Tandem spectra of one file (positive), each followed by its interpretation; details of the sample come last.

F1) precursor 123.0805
# Intense (30-100%)
79.0181 [C5H3O+],88.0233,123.0806 [C8H11O+ precursor]
# Moderate (5-30%)
70.0129,81.0701 [C6H9+],95.0856 [C7H11+],100.0244,118.0350
# Faint (0-5%)
97.0284
-> Likely formula C8H10O ([M+H]+, ion C8H11O+). Confidence 0.96. It comes off at 11.0 min.

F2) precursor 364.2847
# Intense (30-100%)
318.2794 [C21H36NO+],364.2856 [C22H38NO3+ precursor]
# Moderate (5-30%)
81.0701 [C6H9+],83.0858 [C6H11+],128.0708 [C6H10NO2+],152.0571,290.2845 [C20H36N+],291.2563 [C19H33NO+•],346.2758 [C22H36NO2+]
# Faint (0-5%)
133.1015 [C10H13+]
-> The ion is C22H38NO3+. Confidence 0.97. It comes off at 11.0 min.

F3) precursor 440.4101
# Intense (30-100%)
283.2630 [C18H35O2+],340.3216 [C21H42NO2+],440.4103 [C27H54NO3+ precursor]
# Moderate (5-30%)
81.0701 [C6H9+],84.0810 [C5H10N+],85.0649 [C5H9O+],102.0914 [C5H12NO+],300.2896 [C18H38NO2+]
# Faint (0-5%)
123.1168 [C9H15+],422.3642
-> Likely formula C27H53NO3 ([M+H]+, ion C27H54NO3+). Confidence 0.96. It comes off at 11.1 min.
Ranked candidates for C27H53NO3 [M+H]+: CCCCCCCCCCCCCCCC(=O)OCCN1C(C)(C)CC(O)CC1(C)C (in silico), p=0.20; other, p=0.80

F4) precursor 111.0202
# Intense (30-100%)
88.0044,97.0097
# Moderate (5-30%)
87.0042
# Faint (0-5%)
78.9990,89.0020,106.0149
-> No annotation. It comes off at 11.3 min.

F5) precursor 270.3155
# Intense (30-100%)
270.3156 [C18H40N+ precursor]
# Moderate (5-30%)
71.0859 [C5H11+],85.1014 [C6H13+],225.1602
# Faint (0-5%)
70.0657,81.0700,84.0810,93.0694,95.0856,168.1017
-> The ion is C18H40N+. Confidence 1.00. It comes off at 11.3 min.

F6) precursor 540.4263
# Intense (30-100%)
102.0915 [C5H12NO+],123.1169 [C9H15+],283.2630 [C18H35O2+],340.3216 [C21H42NO2+],540.4266 [C31H58NO6+ precursor]
# Moderate (5-30%)
81.0701 [C6H9+],84.0810 [C5H10N+],95.0855 [C7H11+]
# Faint (0-5%)
128.1069,366.3380 [C23H44NO2+]
-> The ion is C31H58NO6+. Likely class: Fatty Acyls. Confidence 0.99. It comes off at 11.4 min.

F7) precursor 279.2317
# Intense (30-100%)
81.0701 [C6H9+],95.0856 [C7H11+],109.1014 [C8H13+],279.2317 [C18H31O2+ precursor]
# Moderate (5-30%)
85.1013 [C6H13+],93.0700 [C7H9+],113.0962 [C7H13O+],123.1169 [C9H15+],133.1013 [C10H13+],147.1169 [C11H15+]
-> The ion is C18H31O2+. Confidence 1.00. It comes off at 11.4 min.

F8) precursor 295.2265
# Intense (30-100%)
79.0545 [C6H7+],81.0701 [C6H9+],91.0543 [C7H7+],93.0701 [C7H9+],95.0856 [C7H11+],107.0856 [C8H11+],109.1012 [C8H13+],111.0806 [C7H11O+],277.2161 [C18H29O2+],295.2263 [C18H31O3+ precursor]
-> The ion is C18H31O3+. Confidence 1.00. It comes off at 11.4 min.

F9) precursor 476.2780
# Intense (30-100%)
335.2582 [C21H35O3+]
# Moderate (5-30%)
79.0545 [C6H7+],81.0701 [C6H9+],93.0701 [C7H9+],95.0856 [C7H11+],105.0701 [C8H9+],107.0857 [C8H11+],109.1014 [C8H13+],121.1013 [C9H13+],304.2635 [C20H34NO+]
-> lysophosphatidylethanolamine; LPE 18:3; C23H42NO7P; [M+H]+. It comes off at 11.5 min.

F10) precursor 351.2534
# Intense (30-100%)
79.0545 [C6H7+],81.0701 [C6H9+],91.0543 [C7H7+],93.0700 [C7H9+],95.0856 [C7H11+],105.0700 [C8H9+],107.0856 [C8H11+],121.1013 [C9H13+],135.1169 [C10H15+],351.2526 [C21H35O4+ precursor]
-> Likely formula C21H34O4 ([M+H]+, ion C21H35O4+). Confidence 0.74. It comes off at 11.5 min.

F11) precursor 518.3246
# Intense (30-100%)
86.0966 [C5H12N+],104.1071 [C5H14NO+],184.0736 [C5H15NO4P+]
# Moderate (5-30%)
124.9999 [C2H6O4P+],500.3141 [C26H47NO6P+],518.3248 [C26H49NO7P+ precursor]
# Faint (0-5%)
71.0733
-> lysophosphatidylcholine; LPC 18:3; C26H48NO7P; [M+H]+. It comes off at 11.5 min.

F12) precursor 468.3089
# Intense (30-100%)
104.1071 [C5H14NO+],184.0736 [C5H15NO4P+]
# Moderate (5-30%)
86.0966 [C5H12N+],125.0000 [C2H6O4P+],450.2992 [C22H45NO6P+],468.3096 [C22H47NO7P+ precursor]
# Faint (0-5%)
71.0733,71.0858,285.2433,314.2773
-> [M+H]+ of LPC 14:0, C22H46NO7P (rule-based lipid annotation). It comes off at 11.5 min.

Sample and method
Organism: Penicillium
Acquired on: Q Exactive
Time: 24 h
Extract: methanol-water (1:1)
Method: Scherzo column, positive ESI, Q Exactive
Material: fungal Mycelia
Study: Tomato Endophyte Positive Mode
Accession: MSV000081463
